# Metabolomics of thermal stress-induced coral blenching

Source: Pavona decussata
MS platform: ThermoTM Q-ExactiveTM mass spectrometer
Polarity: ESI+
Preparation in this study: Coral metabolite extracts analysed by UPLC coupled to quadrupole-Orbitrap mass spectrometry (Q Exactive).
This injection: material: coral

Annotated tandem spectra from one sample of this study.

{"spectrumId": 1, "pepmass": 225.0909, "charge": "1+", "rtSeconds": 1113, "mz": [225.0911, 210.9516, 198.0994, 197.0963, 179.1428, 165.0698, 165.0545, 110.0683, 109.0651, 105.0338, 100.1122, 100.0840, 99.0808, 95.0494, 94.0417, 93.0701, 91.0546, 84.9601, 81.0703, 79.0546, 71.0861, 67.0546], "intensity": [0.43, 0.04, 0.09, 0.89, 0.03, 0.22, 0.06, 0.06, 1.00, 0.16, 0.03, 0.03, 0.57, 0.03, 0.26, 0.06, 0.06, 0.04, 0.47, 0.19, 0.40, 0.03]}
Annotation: Ion formula C15H13O2+; adduct and structure open.
Peak assignments: 79.0546: C6H7+ (C9H6O2 lost); 91.0546: C7H7+ (C8H6O2 lost); 93.0701: C7H9+ (C8H4O2 lost); 94.0417: C6H6O+•; 105.0338: C7H5O+ (C8H8O lost); 109.0651: C7H9O+ (C8H4O lost); 165.0698: C13H9+ (C2H4O2 lost); 197.0963: C14H13O+ (CO lost); 225.0911: C15H13O2+ (precursor)

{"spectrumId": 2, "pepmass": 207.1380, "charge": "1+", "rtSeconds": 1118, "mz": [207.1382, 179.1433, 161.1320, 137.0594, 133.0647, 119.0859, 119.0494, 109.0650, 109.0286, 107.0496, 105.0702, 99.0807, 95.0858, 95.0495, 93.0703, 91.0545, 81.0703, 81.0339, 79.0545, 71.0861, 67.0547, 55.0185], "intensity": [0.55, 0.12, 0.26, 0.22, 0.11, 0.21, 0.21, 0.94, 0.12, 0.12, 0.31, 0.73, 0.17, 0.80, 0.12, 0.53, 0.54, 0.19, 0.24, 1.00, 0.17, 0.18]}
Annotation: Ion formula C13H19O2+; adduct and structure open.
Peak assignments: 55.0185: C3H3O+ (C10H16O lost); 67.0547: C5H7+ (C8H12O2 lost); 71.0861: C5H11+ (C8H8O2 lost); 79.0545: C6H7+ (C7H12O2 lost); 81.0339: C5H5O+ (C8H14O lost); 81.0703: C6H9+ (C7H10O2 lost); 91.0545: C7H7+ (C6H12O2 lost); 93.0703: C7H9+ (C6H10O2 lost); 95.0495: C6H7O+ (C7H12O lost); 95.0858: C7H11+ (C6H8O2 lost); 99.0807: C6H11O+ (C7H8O lost); 105.0702: C8H9+ (C5H10O2 lost); 107.0496: C7H7O+ (C6H12O lost); 109.0286: C6H5O2+ (C7H14 lost); 109.0650: C7H9O+ (C6H10O lost); 119.0494: C8H7O+ (C5H12O lost); 119.0859: C9H11+ (C4H8O2 lost); 133.0647: C9H9O+ (C4H10O lost); 137.0594: C8H9O2+ (C5H10 lost); 161.1320: C12H17+ (CH2O2 lost); 179.1433: C12H19O+ (CO lost); 207.1382: C13H19O2+ (precursor)

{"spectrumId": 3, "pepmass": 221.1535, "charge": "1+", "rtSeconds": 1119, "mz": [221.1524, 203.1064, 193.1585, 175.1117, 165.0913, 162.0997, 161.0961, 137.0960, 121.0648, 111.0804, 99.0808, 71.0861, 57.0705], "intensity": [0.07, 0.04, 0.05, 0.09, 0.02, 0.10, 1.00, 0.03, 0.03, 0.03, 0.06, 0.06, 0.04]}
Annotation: Ion formula C14H21O2+; adduct and structure open.
Peak assignments: 71.0861: C5H11+ (C9H10O2 lost); 99.0808: C6H11O+ (C8H10O lost); 161.0961: C11H13O+ (C3H8O lost); 175.1117: C12H15O+ (C2H6O lost); 193.1585: C13H21O+ (CO lost); 221.1524: C14H21O2+ (precursor)

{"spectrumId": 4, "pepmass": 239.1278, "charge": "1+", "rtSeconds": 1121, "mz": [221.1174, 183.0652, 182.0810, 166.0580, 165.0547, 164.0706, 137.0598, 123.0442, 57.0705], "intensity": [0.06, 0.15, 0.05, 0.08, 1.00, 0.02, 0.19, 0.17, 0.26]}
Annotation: Ion C13H19O4+, likely [M+H]+ of C13H18O4; structure open.
Peak assignments: 57.0705: C4H9+ (C9H10O4 lost); 123.0442: C7H7O2+ (C6H12O2 lost); 137.0598: C8H9O2+ (C5H10O2 lost); 165.0547: C9H9O3+ (C4H10O lost); 183.0652: C9H11O4+ (C4H8 lost); 221.1174: C13H17O3+ (H2O lost)

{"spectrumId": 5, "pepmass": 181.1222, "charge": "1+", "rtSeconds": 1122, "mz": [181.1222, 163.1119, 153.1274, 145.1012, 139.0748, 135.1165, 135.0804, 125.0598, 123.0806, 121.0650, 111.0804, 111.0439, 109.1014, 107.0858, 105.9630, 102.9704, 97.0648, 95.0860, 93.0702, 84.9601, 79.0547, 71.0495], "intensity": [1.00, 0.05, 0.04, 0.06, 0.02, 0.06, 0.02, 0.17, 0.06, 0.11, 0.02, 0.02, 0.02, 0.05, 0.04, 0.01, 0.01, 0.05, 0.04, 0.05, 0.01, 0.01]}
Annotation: Ion formula C11H17O2+; adduct and structure open.
Peak assignments: 71.0495: C4H7O+ (C7H10O lost); 79.0547: C6H7+ (C5H10O2 lost); 93.0702: C7H9+ (C4H8O2 lost); 95.0860: C7H11+ (C4H6O2 lost); 97.0648: C6H9O+ (C5H8O lost); 107.0858: C8H11+ (C3H6O2 lost); 109.1014: C8H13+ (C3H4O2 lost); 111.0439: C6H7O2+ (C5H10 lost); 111.0804: C7H11O+ (C4H6O lost); 121.0650: C8H9O+ (C3H8O lost); 123.0806: C8H11O+ (C3H6O lost); 125.0598: C7H9O2+ (C4H8 lost); 135.0804: C9H11O+ (C2H6O lost); 135.1165: C10H15+ (CH2O2 lost); 139.0748: C8H11O2+ (C3H6 lost); 145.1012: C11H13+ (2 H2O lost); 153.1274: C10H17O+ (CO lost); 163.1119: C11H15O+ (H2O lost); 181.1222: C11H17O2+ (precursor)

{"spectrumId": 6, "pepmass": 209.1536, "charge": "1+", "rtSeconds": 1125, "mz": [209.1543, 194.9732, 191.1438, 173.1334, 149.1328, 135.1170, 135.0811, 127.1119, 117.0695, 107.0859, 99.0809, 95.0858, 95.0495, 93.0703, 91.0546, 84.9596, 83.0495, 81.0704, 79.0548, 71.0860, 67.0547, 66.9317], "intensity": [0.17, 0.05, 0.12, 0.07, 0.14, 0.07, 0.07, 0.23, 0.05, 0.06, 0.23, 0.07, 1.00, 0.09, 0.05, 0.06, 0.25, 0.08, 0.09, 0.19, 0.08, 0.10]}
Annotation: Ion formula C13H21O2+; adduct and structure open.
Peak assignments: 67.0547: C5H7+ (C8H14O2 lost); 71.0860: C5H11+ (C8H10O2 lost); 79.0548: C6H7+ (C7H14O2 lost); 81.0704: C6H9+ (C7H12O2 lost); 83.0495: C5H7O+ (C8H14O lost); 91.0546: C7H7+ (C6H14O2 lost); 93.0703: C7H9+ (C6H12O2 lost); 95.0495: C6H7O+ (C7H14O lost); 95.0858: C7H11+ (C6H10O2 lost); 99.0809: C6H11O+ (C7H10O lost); 107.0859: C8H11+ (C5H10O2 lost); 127.1119: C8H15O+ (C5H6O lost); 135.0811: C9H11O+ (C4H10O lost); 135.1170: C10H15+ (C3H6O2 lost); 149.1328: C11H17+ (C2H4O2 lost); 173.1334: C13H17+ (2 H2O lost); 191.1438: C13H19O+ (H2O lost); 209.1543: C13H21O2+ (precursor)

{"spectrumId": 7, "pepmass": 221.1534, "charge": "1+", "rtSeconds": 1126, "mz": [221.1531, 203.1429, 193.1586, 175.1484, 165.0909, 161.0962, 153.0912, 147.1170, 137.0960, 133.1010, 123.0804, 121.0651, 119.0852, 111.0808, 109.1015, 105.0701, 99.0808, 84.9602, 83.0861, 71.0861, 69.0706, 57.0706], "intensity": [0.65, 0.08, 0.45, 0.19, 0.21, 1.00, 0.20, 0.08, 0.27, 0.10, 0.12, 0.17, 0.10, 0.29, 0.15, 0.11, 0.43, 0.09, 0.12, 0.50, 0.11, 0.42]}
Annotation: Ion formula C14H21O2+; adduct and structure open.
Peak assignments: 57.0706: C4H9+ (C10H12O2 lost); 69.0706: C5H9+ (C9H12O2 lost); 71.0861: C5H11+ (C9H10O2 lost); 83.0861: C6H11+ (C8H10O2 lost); 99.0808: C6H11O+ (C8H10O lost); 105.0701: C8H9+ (C6H12O2 lost); 109.1015: C8H13+ (C6H8O2 lost); 111.0808: C7H11O+ (C7H10O lost); 119.0852: C9H11+ (C5H10O2 lost); 121.0651: C8H9O+ (C6H12O lost); 123.0804: C8H11O+ (C6H10O lost); 133.1010: C10H13+ (C4H8O2 lost); 137.0960: C9H13O+ (C5H8O lost); 147.1170: C11H15+ (C3H6O2 lost); 153.0912: C9H13O2+ (C5H8 lost); 161.0962: C11H13O+ (C3H8O lost); 165.0909: C10H13O2+ (C4H8 lost); 175.1484: C13H19+ (CH2O2 lost); 193.1586: C13H21O+ (CO lost); 203.1429: C14H19O+ (H2O lost); 221.1531: C14H21O2+ (precursor)

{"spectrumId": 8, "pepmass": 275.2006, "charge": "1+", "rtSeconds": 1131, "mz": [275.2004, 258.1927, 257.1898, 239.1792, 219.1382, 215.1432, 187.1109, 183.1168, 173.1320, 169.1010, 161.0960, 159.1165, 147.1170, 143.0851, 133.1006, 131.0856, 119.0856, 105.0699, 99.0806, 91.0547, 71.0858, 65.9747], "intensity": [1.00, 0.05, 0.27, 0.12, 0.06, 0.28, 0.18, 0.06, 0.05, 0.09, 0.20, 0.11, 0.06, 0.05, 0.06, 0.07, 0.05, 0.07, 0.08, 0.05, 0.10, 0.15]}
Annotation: Ion formula C18H27O2+; adduct and structure open.
Peak assignments: 71.0858: C5H11+; 91.0547: C7H7+ (C11H20O2 lost); 99.0806: C6H11O+ (C12H16O lost); 105.0699: C8H9+ (C10H18O2 lost); 119.0856: C9H11+ (C9H16O2 lost); 131.0856: C10H11+ (C8H16O2 lost); 133.1006: C10H13+ (C8H14O2 lost); 143.0851: C11H11+ (C7H16O2 lost); 147.1170: C11H15+ (C7H12O2 lost); 159.1165: C12H15+ (C6H12O2 lost); 161.0960: C11H13O+ (C7H14O lost); 173.1320: C13H17+ (C5H10O2 lost); 215.1432: C15H19O+ (C3H8O lost); 219.1382: C14H19O2+ (C4H8 lost); 239.1792: C18H23+ (2 H2O lost); 257.1898: C18H25O+ (H2O lost); 275.2004: C18H27O2+ (precursor)

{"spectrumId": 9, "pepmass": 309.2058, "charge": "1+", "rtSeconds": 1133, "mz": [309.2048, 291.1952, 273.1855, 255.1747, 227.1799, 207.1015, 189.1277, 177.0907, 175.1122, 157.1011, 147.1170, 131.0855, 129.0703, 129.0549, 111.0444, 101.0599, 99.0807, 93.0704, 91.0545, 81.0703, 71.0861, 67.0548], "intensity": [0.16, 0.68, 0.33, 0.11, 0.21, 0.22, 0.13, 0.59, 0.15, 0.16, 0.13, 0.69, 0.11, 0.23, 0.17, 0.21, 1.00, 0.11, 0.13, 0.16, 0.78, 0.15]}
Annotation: Ion formula C18H29O4+; adduct and structure open.
Peak assignments: 67.0548: C5H7+; 71.0861: C5H11+; 81.0703: C6H9+; 91.0545: C7H7+; 93.0704: C7H9+; 99.0807: C6H11O+; 101.0599: C5H9O2+; 111.0444: C6H7O2+ (C12H22O2 lost); 129.0549: C6H9O3+ (C12H20O lost); 129.0703: C10H9+ (C8H20O4 lost); 131.0855: C10H11+ (C8H18O4 lost); 147.1170: C11H15+ (C7H14O4 lost); 157.1011: C12H13+ (C6H16O4 lost); 175.1122: C12H15O+ (C6H14O3 lost); 177.0907: C11H13O2+ (C7H16O2 lost); 189.1277: C13H17O+ (C5H12O3 lost); 207.1015: C12H15O3+ (C6H14O lost); 227.1799: C17H23+ (CH6O4 lost); 255.1747: C18H23O+ (3 H2O lost); 273.1855: C18H25O2+ (2 H2O lost); 291.1952: C18H27O3+ (H2O lost); 309.2048: C18H29O4+ (precursor)

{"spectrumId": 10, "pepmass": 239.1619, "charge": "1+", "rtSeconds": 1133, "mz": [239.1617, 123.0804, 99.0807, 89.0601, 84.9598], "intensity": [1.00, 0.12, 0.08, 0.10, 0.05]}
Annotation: Ion C12H24NaO3+, likely [M+Na]+ of C12H24O3; structure open. This ion alone may not settle the call.
Peak assignments: 99.0807: C6H11O+ (C6H13NaO2 lost); 123.0804: C8H11O+ (C4H13NaO2 lost); 239.1617: C12H24NaO3+ (precursor)

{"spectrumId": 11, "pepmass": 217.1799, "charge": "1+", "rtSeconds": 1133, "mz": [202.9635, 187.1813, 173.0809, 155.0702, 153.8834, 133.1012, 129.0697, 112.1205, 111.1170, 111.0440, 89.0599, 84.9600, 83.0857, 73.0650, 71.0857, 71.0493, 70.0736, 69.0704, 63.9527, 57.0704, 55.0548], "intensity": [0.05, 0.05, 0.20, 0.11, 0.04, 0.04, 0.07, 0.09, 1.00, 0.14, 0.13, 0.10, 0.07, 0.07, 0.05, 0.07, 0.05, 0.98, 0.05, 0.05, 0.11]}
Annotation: Ion C12H25O3+, likely [M+H]+ of C12H24O3; structure open.
Peak assignments: 55.0548: C4H7+ (C8H18O3 lost); 57.0704: C4H9+ (C8H16O3 lost); 69.0704: C5H9+ (C7H16O3 lost); 71.0493: C4H7O+ (C8H18O2 lost); 71.0857: C5H11+ (C7H14O3 lost); 73.0650: C4H9O+ (C8H16O2 lost); 83.0857: C6H11+ (C6H14O3 lost); 111.1170: C8H15+ (C4H10O3 lost); 133.1012: C10H13+ (C2H12O3 lost)
Possible structures for C12H24O3 [M+H]+ (probability): CC(C)C(=O)OCC(C)(C)C(O)C(C)C (0.19); (1-hydroxy-2,2,4-trimethylpentan-3-yl) 2-methylpropanoate, CC(C)C(=O)OC(C(C)C)C(C)(C)CO (0.05); something else (0.76)

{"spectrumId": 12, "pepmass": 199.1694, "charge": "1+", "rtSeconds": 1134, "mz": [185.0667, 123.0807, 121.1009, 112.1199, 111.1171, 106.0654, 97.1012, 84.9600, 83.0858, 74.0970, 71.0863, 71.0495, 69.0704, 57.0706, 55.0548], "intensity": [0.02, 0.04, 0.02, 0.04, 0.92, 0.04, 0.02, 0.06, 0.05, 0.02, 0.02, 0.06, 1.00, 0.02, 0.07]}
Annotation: Ion formula C12H23O2+; adduct and structure open.
Peak assignments: 55.0548: C4H7+ (C8H16O2 lost); 69.0704: C5H9+ (C7H14O2 lost); 71.0495: C4H7O+ (C8H16O lost); 83.0858: C6H11+ (C6H12O2 lost); 111.1171: C8H15+ (C4H8O2 lost)
Possible structures (probability): CC(C)C(=O)OCC(C)(C)C(O)C(C)C as [M+H-H2O]+ (0.16); (1-hydroxy-2,2,4-trimethylpentan-3-yl) 2-methylpropanoate, CC(C)C(=O)OC(C(C)C)C(C)(C)CO as [M+H-H2O]+ (0.07); [(Z)-oct-5-enyl] 2-methylpropanoate, CCC=CCCCCOC(=O)C(C)C as [M+H]+ (0.04); something else (0.73)

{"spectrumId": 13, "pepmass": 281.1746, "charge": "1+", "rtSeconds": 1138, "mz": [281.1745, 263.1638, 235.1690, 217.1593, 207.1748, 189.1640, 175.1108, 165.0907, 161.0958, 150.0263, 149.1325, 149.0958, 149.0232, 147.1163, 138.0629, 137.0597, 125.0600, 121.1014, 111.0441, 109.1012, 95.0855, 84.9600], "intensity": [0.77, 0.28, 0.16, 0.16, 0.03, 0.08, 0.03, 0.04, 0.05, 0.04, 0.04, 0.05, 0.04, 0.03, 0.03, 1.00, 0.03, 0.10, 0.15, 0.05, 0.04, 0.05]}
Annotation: Ion formula C16H25O4+; adduct and structure open.
Peak assignments: 109.1012: C8H13+ (C8H12O4 lost); 111.0441: C6H7O2+ (C10H18O2 lost); 121.1014: C9H13+ (C7H12O4 lost); 137.0597: C8H9O2+ (C8H16O2 lost); 149.0958: C10H13O+ (C6H12O3 lost); 161.0958: C11H13O+ (C5H12O3 lost); 189.1640: C14H21+ (C2H4O4 lost); 217.1593: C15H21O+ (CH2O2 + H2O lost); 235.1690: C15H23O2+ (CH2O2 lost); 263.1638: C16H23O3+ (H2O lost); 281.1745: C16H25O4+ (precursor)

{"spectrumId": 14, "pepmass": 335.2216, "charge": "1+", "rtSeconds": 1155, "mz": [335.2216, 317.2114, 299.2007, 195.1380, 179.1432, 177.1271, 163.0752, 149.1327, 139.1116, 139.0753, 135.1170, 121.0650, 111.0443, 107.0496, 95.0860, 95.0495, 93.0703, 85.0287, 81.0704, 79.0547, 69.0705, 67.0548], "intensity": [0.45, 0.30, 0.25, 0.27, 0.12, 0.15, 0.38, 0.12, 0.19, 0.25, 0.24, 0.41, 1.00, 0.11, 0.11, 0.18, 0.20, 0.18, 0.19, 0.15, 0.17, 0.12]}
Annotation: Ion formula C20H31O4+; adduct and structure open.
Peak assignments: 67.0548: C5H7+; 69.0705: C5H9+; 79.0547: C6H7+; 81.0704: C6H9+; 85.0287: C4H5O2+; 93.0703: C7H9+; 95.0495: C6H7O+; 95.0860: C7H11+; 107.0496: C7H7O+; 111.0443: C6H7O2+; 121.0650: C8H9O+; 135.1170: C10H15+; 139.0753: C8H11O2+ (C12H20O2 lost); 139.1116: C9H15O+ (C11H16O3 lost); 149.1327: C11H17+ (C9H14O4 lost); 163.0752: C10H11O2+ (C10H20O2 lost); 177.1271: C12H17O+ (C8H14O3 lost); 179.1432: C12H19O+ (C8H12O3 lost); 195.1380: C12H19O2+ (C8H12O2 lost); 299.2007: C20H27O2+ (2 H2O lost); 317.2114: C20H29O3+ (H2O lost); 335.2216: C20H31O4+ (precursor)

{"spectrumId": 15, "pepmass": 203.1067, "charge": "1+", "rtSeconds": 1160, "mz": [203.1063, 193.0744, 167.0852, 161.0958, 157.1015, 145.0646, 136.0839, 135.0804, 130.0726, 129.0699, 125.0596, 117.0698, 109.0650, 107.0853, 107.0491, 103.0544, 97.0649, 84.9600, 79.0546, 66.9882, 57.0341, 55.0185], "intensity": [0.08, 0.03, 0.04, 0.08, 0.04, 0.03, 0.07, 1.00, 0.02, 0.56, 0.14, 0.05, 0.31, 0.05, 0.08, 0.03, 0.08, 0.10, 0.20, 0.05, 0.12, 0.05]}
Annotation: Ion formula C13H15O2+; adduct and structure open.
Peak assignments: 55.0185: C3H3O+ (C10H12O lost); 57.0341: C3H5O+ (C10H10O lost); 79.0546: C6H7+ (C7H8O2 lost); 97.0649: C6H9O+ (C7H6O lost); 107.0491: C7H7O+ (C6H8O lost); 107.0853: C8H11+ (C5H4O2 lost); 109.0650: C7H9O+ (C6H6O lost); 117.0698: C9H9+ (C4H6O2 lost); 125.0596: C7H9O2+ (C6H6 lost); 129.0699: C10H9+ (C3H6O2 lost); 135.0804: C9H11O+ (C4H4O lost); 161.0958: C11H13O+ (C2H2O lost); 203.1063: C13H15O2+ (precursor)

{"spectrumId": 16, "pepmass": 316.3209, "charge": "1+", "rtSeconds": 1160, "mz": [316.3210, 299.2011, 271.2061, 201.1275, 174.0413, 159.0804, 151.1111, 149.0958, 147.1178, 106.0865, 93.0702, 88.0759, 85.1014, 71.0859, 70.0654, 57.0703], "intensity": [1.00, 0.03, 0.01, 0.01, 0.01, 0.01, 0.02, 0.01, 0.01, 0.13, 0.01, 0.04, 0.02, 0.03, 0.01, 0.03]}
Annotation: Ion formula C19H42NO2+; adduct and structure open. Class: Fatty Acyls.
Peak assignments: 57.0703: C4H9+; 71.0859: C5H11+; 85.1014: C6H13+; 93.0702: C7H9+; 316.3210: C19H42NO2+ (precursor)

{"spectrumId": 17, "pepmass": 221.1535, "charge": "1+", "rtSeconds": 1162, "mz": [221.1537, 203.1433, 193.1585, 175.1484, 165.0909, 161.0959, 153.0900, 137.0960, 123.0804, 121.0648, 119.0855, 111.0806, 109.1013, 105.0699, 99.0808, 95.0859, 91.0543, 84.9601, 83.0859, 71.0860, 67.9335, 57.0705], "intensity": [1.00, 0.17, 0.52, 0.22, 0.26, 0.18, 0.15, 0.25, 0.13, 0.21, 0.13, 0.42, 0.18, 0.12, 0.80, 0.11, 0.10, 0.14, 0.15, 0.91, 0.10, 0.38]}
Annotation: Ion formula C14H21O2+; adduct and structure open.
Peak assignments: 57.0705: C4H9+ (C10H12O2 lost); 71.0860: C5H11+ (C9H10O2 lost); 83.0859: C6H11+ (C8H10O2 lost); 91.0543: C7H7+ (C7H14O2 lost); 95.0859: C7H11+ (C7H10O2 lost); 99.0808: C6H11O+ (C8H10O lost); 105.0699: C8H9+ (C6H12O2 lost); 109.1013: C8H13+ (C6H8O2 lost); 111.0806: C7H11O+ (C7H10O lost); 119.0855: C9H11+ (C5H10O2 lost); 121.0648: C8H9O+ (C6H12O lost); 123.0804: C8H11O+ (C6H10O lost); 137.0960: C9H13O+ (C5H8O lost); 161.0959: C11H13O+ (C3H8O lost); 165.0909: C10H13O2+ (C4H8 lost); 175.1484: C13H19+ (CH2O2 lost); 193.1585: C13H21O+ (CO lost); 203.1433: C14H19O+ (H2O lost); 221.1537: C14H21O2+ (precursor)

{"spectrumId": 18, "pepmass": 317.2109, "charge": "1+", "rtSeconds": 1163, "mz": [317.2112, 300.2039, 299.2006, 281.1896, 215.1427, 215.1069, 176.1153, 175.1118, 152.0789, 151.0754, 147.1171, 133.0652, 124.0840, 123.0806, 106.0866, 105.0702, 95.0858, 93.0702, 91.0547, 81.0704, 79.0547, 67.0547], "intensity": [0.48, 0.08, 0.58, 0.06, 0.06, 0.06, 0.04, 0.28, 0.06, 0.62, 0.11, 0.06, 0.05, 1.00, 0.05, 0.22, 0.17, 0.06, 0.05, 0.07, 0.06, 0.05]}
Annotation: Ion formula C20H29O3+; adduct and structure open.
Peak assignments: 67.0547: C5H7+; 79.0547: C6H7+; 81.0704: C6H9+; 91.0547: C7H7+; 93.0702: C7H9+; 95.0858: C7H11+; 105.0702: C8H9+; 123.0806: C8H11O+ (C12H18O2 lost); 133.0652: C9H9O+ (C11H20O2 lost); 147.1171: C11H15+ (C9H14O3 lost); 151.0754: C9H11O2+ (C11H18O lost); 175.1118: C12H15O+ (C8H14O2 lost); 215.1069: C14H15O2+ (C6H14O lost); 215.1427: C15H19O+ (C5H10O2 lost); 281.1896: C20H25O+ (2 H2O lost); 299.2006: C20H27O2+ (H2O lost); 317.2112: C20H29O3+ (precursor)

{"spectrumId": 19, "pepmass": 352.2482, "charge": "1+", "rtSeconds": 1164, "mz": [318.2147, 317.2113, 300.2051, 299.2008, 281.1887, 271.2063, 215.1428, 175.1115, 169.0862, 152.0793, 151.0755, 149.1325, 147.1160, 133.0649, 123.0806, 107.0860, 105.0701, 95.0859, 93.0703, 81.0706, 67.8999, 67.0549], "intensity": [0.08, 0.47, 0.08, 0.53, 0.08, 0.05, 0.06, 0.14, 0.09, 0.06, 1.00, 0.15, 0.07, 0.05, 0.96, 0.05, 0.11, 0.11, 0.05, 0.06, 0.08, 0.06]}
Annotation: Ion C20H34NO4+, likely [M+NH4]+ of C20H30O4; structure open.
Peak assignments: 67.0549: C5H7+; 81.0706: C6H9+; 93.0703: C7H9+; 95.0859: C7H11+; 105.0701: C8H9+; 107.0860: C8H11+; 123.0806: C8H11O+; 133.0649: C9H9O+; 149.1325: C11H17+; 151.0755: C9H11O2+; 169.0862: C9H13O3+ (C11H21NO lost); 175.1115: C12H15O+ (C8H19NO3 lost); 271.2063: C19H27O+ (CH7NO3 lost); 299.2008: C20H27O2+ (2 H2O + NH3 lost); 317.2113: C20H29O3+ (H2O + NH3 lost)

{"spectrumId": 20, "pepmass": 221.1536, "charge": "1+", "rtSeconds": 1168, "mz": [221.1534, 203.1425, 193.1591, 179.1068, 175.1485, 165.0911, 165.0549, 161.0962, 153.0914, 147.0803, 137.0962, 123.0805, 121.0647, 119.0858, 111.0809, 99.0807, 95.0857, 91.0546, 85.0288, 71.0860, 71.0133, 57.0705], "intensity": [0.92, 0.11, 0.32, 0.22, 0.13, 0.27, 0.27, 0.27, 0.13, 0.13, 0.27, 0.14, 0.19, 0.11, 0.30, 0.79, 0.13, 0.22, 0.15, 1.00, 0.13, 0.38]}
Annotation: Ion formula C14H21O2+; adduct and structure open.
Peak assignments: 57.0705: C4H9+ (C10H12O2 lost); 71.0133: C3H3O2+ (C11H18 lost); 71.0860: C5H11+ (C9H10O2 lost); 85.0288: C4H5O2+ (C10H16 lost); 91.0546: C7H7+ (C7H14O2 lost); 95.0857: C7H11+ (C7H10O2 lost); 99.0807: C6H11O+ (C8H10O lost); 111.0809: C7H11O+ (C7H10O lost); 119.0858: C9H11+ (C5H10O2 lost); 121.0647: C8H9O+ (C6H12O lost); 123.0805: C8H11O+ (C6H10O lost); 137.0962: C9H13O+ (C5H8O lost); 147.0803: C10H11O+ (C4H10O lost); 153.0914: C9H13O2+ (C5H8 lost); 161.0962: C11H13O+ (C3H8O lost); 165.0911: C10H13O2+ (C4H8 lost); 175.1485: C13H19+ (CH2O2 lost); 179.1068: C11H15O2+ (C3H6 lost); 193.1591: C13H21O+ (CO lost); 203.1425: C14H19O+ (H2O lost); 221.1534: C14H21O2+ (precursor)

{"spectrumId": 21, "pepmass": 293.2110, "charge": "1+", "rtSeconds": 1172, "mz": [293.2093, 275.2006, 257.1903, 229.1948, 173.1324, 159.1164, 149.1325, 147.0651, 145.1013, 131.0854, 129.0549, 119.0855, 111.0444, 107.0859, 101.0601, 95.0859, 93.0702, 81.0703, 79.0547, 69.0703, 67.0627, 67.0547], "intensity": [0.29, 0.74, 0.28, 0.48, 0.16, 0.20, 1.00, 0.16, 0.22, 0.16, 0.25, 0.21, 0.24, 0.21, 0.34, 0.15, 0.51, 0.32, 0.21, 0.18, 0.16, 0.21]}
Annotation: Level 3: related to FA 20:4;O, with -C2H4 (-28.0313 Da). 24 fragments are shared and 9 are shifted. That gives C18H28O3 ([M+H]+). The scaffold is a hypothesis.
Peak assignments: 67.0547: C5H7+; 69.0703: C5H9+; 79.0547: C6H7+; 81.0703: C6H9+; 93.0702: C7H9+; 95.0859: C7H11+ (C11H18O3 lost); 101.0601: C5H9O2+ (C13H20O lost); 107.0859: C8H11+ (C10H18O3 lost); 111.0444: C6H7O2+ (C12H22O lost); 119.0855: C9H11+ (C9H18O3 lost); 129.0549: C6H9O3+ (C12H20 lost); 131.0854: C10H11+ (C8H18O3 lost); 145.1013: C11H13+ (C7H16O3 lost); 149.1325: C11H17+ (C7H12O3 lost); 159.1164: C12H15+ (C6H14O3 lost); 173.1324: C13H17+ (C5H12O3 lost); 229.1948: C17H25+ (CH2O2 + H2O lost); 257.1903: C18H25O+ (2 H2O lost); 275.2006: C18H27O2+ (H2O lost); 293.2093: C18H29O3+ (precursor)

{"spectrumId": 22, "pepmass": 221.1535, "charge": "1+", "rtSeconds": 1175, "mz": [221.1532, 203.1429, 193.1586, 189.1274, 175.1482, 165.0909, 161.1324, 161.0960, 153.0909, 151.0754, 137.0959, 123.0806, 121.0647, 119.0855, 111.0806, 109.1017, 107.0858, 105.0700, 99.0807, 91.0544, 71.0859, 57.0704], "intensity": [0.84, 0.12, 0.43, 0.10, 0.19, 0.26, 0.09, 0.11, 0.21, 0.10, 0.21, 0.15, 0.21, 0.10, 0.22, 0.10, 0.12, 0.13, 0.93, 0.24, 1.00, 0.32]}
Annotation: Ion formula C14H21O2+; adduct and structure open.
Peak assignments: 57.0704: C4H9+ (C10H12O2 lost); 71.0859: C5H11+ (C9H10O2 lost); 91.0544: C7H7+ (C7H14O2 lost); 99.0807: C6H11O+ (C8H10O lost); 105.0700: C8H9+ (C6H12O2 lost); 107.0858: C8H11+ (C6H10O2 lost); 109.1017: C8H13+ (C6H8O2 lost); 111.0806: C7H11O+ (C7H10O lost); 119.0855: C9H11+ (C5H10O2 lost); 121.0647: C8H9O+ (C6H12O lost); 123.0806: C8H11O+ (C6H10O lost); 137.0959: C9H13O+ (C5H8O lost); 151.0754: C9H11O2+ (C5H10 lost); 153.0909: C9H13O2+ (C5H8 lost); 161.0960: C11H13O+ (C3H8O lost); 161.1324: C12H17+ (C2H4O2 lost); 165.0909: C10H13O2+ (C4H8 lost); 175.1482: C13H19+ (CH2O2 lost); 189.1274: C13H17O+ (CH4O lost); 193.1586: C13H21O+ (CO lost); 203.1429: C14H19O+ (H2O lost); 221.1532: C14H21O2+ (precursor)

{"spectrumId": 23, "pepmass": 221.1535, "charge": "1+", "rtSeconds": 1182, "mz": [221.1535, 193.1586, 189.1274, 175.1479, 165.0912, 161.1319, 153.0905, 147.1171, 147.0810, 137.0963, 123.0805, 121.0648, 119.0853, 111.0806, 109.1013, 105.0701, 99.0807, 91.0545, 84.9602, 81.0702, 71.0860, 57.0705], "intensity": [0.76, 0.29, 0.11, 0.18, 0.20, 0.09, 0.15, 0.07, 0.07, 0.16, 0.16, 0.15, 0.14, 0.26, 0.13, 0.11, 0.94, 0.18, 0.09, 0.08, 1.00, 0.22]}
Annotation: Ion formula C14H21O2+; adduct and structure open.
Peak assignments: 57.0705: C4H9+ (C10H12O2 lost); 71.0860: C5H11+ (C9H10O2 lost); 81.0702: C6H9+ (C8H12O2 lost); 91.0545: C7H7+ (C7H14O2 lost); 99.0807: C6H11O+ (C8H10O lost); 105.0701: C8H9+ (C6H12O2 lost); 109.1013: C8H13+ (C6H8O2 lost); 111.0806: C7H11O+ (C7H10O lost); 119.0853: C9H11+ (C5H10O2 lost); 121.0648: C8H9O+ (C6H12O lost); 123.0805: C8H11O+ (C6H10O lost); 137.0963: C9H13O+ (C5H8O lost); 147.0810: C10H11O+ (C4H10O lost); 147.1171: C11H15+ (C3H6O2 lost); 153.0905: C9H13O2+ (C5H8 lost); 161.1319: C12H17+ (C2H4O2 lost); 165.0912: C10H13O2+ (C4H8 lost); 175.1479: C13H19+ (CH2O2 lost); 189.1274: C13H17O+ (CH4O lost); 193.1586: C13H21O+ (CO lost); 221.1535: C14H21O2+ (precursor)

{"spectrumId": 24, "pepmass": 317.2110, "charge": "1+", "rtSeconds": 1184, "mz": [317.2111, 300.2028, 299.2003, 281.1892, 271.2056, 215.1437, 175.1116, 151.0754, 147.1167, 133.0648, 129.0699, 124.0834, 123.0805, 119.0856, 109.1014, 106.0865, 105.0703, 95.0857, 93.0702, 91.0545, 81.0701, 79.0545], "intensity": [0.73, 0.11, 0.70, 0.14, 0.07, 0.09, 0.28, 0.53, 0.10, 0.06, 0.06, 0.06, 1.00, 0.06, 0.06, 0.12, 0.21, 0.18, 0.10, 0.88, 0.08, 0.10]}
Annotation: Ion formula C20H29O3+; adduct and structure open.
Peak assignments: 79.0545: C6H7+; 81.0701: C6H9+; 91.0545: C7H7+; 93.0702: C7H9+; 95.0857: C7H11+; 105.0703: C8H9+; 109.1014: C8H13+; 119.0856: C9H11+ (C11H18O3 lost); 123.0805: C8H11O+ (C12H18O2 lost); 129.0699: C10H9+ (C10H20O3 lost); 133.0648: C9H9O+ (C11H20O2 lost); 147.1167: C11H15+ (C9H14O3 lost); 151.0754: C9H11O2+ (C11H18O lost); 175.1116: C12H15O+ (C8H14O2 lost); 215.1437: C15H19O+ (C5H10O2 lost); 271.2056: C19H27O+ (CH2O2 lost); 299.2003: C20H27O2+ (H2O lost); 317.2111: C20H29O3+ (precursor)

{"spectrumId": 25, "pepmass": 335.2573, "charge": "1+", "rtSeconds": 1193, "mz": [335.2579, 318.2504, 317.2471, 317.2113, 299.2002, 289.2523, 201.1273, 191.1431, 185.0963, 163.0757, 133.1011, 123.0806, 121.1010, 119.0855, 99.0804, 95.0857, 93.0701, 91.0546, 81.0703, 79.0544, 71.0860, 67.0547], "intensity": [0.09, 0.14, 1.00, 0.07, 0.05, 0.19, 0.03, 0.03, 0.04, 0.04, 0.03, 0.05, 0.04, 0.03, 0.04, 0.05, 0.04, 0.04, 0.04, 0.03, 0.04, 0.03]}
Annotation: Ion formula C21H35O3+; adduct and structure open.
Peak assignments: 71.0860: C5H11+; 81.0703: C6H9+; 93.0701: C7H9+; 95.0857: C7H11+; 123.0806: C8H11O+; 289.2523: C20H33O+ (CH2O2 lost); 317.2471: C21H33O2+ (H2O lost); 335.2579: C21H35O3+ (precursor)
